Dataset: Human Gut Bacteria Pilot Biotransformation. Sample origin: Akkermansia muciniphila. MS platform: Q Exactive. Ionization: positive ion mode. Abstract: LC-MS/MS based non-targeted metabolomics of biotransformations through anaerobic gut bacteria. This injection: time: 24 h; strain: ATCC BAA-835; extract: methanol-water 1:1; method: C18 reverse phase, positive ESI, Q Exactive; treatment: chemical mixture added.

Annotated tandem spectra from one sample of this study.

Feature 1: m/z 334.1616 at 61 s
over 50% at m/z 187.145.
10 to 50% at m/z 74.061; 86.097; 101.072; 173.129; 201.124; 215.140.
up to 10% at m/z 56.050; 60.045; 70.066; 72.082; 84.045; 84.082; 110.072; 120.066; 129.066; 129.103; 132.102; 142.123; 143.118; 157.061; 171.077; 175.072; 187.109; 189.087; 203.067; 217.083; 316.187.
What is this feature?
Likely formula C13H23N3O7 ([M+H]+, ion C13H24N3O7+). Estimated probability 0.96.

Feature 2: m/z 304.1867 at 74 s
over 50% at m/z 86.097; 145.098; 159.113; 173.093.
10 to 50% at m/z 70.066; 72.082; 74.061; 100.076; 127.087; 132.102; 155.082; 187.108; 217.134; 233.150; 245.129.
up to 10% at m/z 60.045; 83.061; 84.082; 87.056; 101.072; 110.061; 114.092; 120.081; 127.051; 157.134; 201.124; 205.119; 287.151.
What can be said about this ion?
Likely formula C13H25N3O5 ([M+H]+, ion C13H26N3O5+). Likely class: Polypeptides. Estimated probability 0.95.
Ranked candidates for C13H25N3O5 [M+H]+: Thr-Ala-Ile, CCC(C)C(NC(=O)C(C)NC(=O)C(N)C(C)O)C(=O)O, p=26%; Thr-Ala-Leu, CC(C)CC(NC(=O)C(C)NC(=O)C(N)C(C)O)C(=O)O, p=9%; not listed, p=65%

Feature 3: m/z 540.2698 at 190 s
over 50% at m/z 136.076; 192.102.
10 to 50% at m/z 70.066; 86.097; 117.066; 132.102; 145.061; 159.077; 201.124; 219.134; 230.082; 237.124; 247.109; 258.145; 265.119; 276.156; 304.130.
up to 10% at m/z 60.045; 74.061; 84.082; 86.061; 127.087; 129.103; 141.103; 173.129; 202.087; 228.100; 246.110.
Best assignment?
Likely formula C24H37N5O9 ([M+H]+, ion C24H38N5O9+). Estimated probability 1.00.
Ranked candidates for C24H37N5O9 [M+H]+: CC(C)CC(NC(=O)C(CO)NC(=O)CNC(=O)C(NC(=O)C(N)Cc1ccc(O)cc1)C(C)O)C(=O)O (in silico), p=17%; not listed, p=83%

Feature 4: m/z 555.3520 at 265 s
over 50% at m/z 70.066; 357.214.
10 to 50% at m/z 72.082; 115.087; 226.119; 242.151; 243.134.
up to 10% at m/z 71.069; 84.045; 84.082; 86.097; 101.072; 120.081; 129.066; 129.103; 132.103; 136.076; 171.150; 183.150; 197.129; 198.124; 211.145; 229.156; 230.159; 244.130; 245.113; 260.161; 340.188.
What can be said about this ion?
Likely formula C26H46N6O7 ([M+H]+, ion C26H47N6O7+). Estimated probability 0.98.

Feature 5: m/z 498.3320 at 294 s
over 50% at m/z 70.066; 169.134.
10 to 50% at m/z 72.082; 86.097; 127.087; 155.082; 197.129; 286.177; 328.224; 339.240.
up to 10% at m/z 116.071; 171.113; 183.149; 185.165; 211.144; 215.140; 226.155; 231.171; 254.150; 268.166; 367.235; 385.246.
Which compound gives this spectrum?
Assigned ions: 169.134 C9H17N2O+, 70.066 C4H8N+. Likely formula C24H43N5O6 ([M+H]+, ion C24H44N5O6+). Estimated probability 0.99.

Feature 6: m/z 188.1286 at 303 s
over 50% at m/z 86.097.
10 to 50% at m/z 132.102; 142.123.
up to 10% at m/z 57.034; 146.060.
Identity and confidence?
Fragment formulas: 142.123 C8H16NO+, 132.102 C6H14NO2+, 86.097 C5H12N+, 57.034 C3H5O+. Likely formula C9H17NO3 ([M+H]+, ion C9H18NO3+). Estimated probability 0.98.
Ranked candidates for C9H17NO3 [M+H]+: 4-methyl-2-(propanoylamino)pentanoic acid, CCC(=O)NC(CC(C)C)C(=O)O, p=22%; not listed, p=78%

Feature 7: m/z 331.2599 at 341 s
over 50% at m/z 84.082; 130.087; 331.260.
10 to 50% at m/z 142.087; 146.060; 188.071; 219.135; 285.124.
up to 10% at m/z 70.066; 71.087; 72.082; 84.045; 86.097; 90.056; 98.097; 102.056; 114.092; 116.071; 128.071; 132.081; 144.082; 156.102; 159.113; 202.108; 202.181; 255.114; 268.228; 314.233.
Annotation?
Fragments: 142.087 C7H12NO2+, 130.087 C6H12NO2+, 84.082 C5H10N+. Likely formula C17H34N2O4 ([M+H]+, ion C17H35N2O4+). Likely class: Carboxylic acids and derivatives. Estimated probability 0.92.

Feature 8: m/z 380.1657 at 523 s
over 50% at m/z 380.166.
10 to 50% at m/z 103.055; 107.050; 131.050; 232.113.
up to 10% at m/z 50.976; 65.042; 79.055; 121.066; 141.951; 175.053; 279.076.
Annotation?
Fragments: 232.113 C17H14N+, 131.050 C9H7O+, 103.055 C8H7+. Ion formula C26H22NO2+; adduct and structure open. Estimated probability 0.95.

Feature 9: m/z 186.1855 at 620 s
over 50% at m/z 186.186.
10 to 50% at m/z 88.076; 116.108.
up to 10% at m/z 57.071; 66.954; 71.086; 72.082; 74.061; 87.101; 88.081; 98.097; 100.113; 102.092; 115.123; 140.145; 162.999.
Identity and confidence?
Assigned ions: 116.108 C6H14NO+, 102.092 C5H12NO+, 88.076 C4H10NO+, 57.071 C4H9+. Likely formula C11H23NO ([M+H]+, ion C11H24NO+). Estimated probability 0.98.

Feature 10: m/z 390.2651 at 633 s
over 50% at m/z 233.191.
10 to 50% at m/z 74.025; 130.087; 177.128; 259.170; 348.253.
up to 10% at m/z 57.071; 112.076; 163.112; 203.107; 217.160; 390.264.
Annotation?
Fragment formulas: 233.191 C16H25O+, 130.087 C6H12NO2+. Ion formula C23H36NO4+; adduct and structure open. Estimated probability 0.95.

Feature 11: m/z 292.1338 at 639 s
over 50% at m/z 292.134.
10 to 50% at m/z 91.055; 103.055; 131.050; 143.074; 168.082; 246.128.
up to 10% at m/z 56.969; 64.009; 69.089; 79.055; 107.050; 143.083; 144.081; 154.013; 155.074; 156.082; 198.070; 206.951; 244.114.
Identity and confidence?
Fragments: 246.128 C18H16N+, 168.082 C12H10N+. Likely formula C19H17NO2 ([M+H]+, ion C19H18NO2+). Estimated probability 1.00.
Ranked candidates for C19H17NO2 [M+H]+: 2-(naphthalen-2-ylamino)-3-phenylpropanoic acid, O=C(O)C(Cc1ccccc1)Nc1ccc2ccccc2c1, p=24%; 3-phenyl-2-(3-phenylpyrrol-1-yl)propanoic acid, O=C(O)C(Cc1ccccc1)n1ccc(-c2ccccc2)c1, p=17%; 2-(naphthalen-1-ylamino)-3-phenylpropanoic acid, O=C(O)C(Cc1ccccc1)Nc1cccc2ccccc12, p=9%; not listed, p=50%

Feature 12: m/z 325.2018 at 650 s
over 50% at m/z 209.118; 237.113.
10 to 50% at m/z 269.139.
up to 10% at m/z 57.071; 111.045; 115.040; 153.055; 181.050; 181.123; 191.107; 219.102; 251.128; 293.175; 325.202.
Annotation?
Fragments: 293.175 C17H25O4+, 269.139 C14H21O5+, 237.113 C13H17O4+, 209.118 C12H17O3+, 153.055 C8H9O3+, 57.071 C4H9+. Best ion formula, uncertain: C18H29O5+. Estimated probability 0.84.

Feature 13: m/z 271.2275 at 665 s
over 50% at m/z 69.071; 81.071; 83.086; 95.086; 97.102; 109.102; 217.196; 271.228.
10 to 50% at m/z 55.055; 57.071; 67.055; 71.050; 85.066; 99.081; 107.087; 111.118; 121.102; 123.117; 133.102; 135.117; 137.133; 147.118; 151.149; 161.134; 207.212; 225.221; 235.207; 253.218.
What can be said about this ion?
Fragments: 109.102 C8H13+, 95.086 C7H11+, 81.071 C6H9+, 69.071 C5H9+. Likely formula C16H30O3 ([M+H]+, ion C16H31O3+). Estimated probability 0.92.
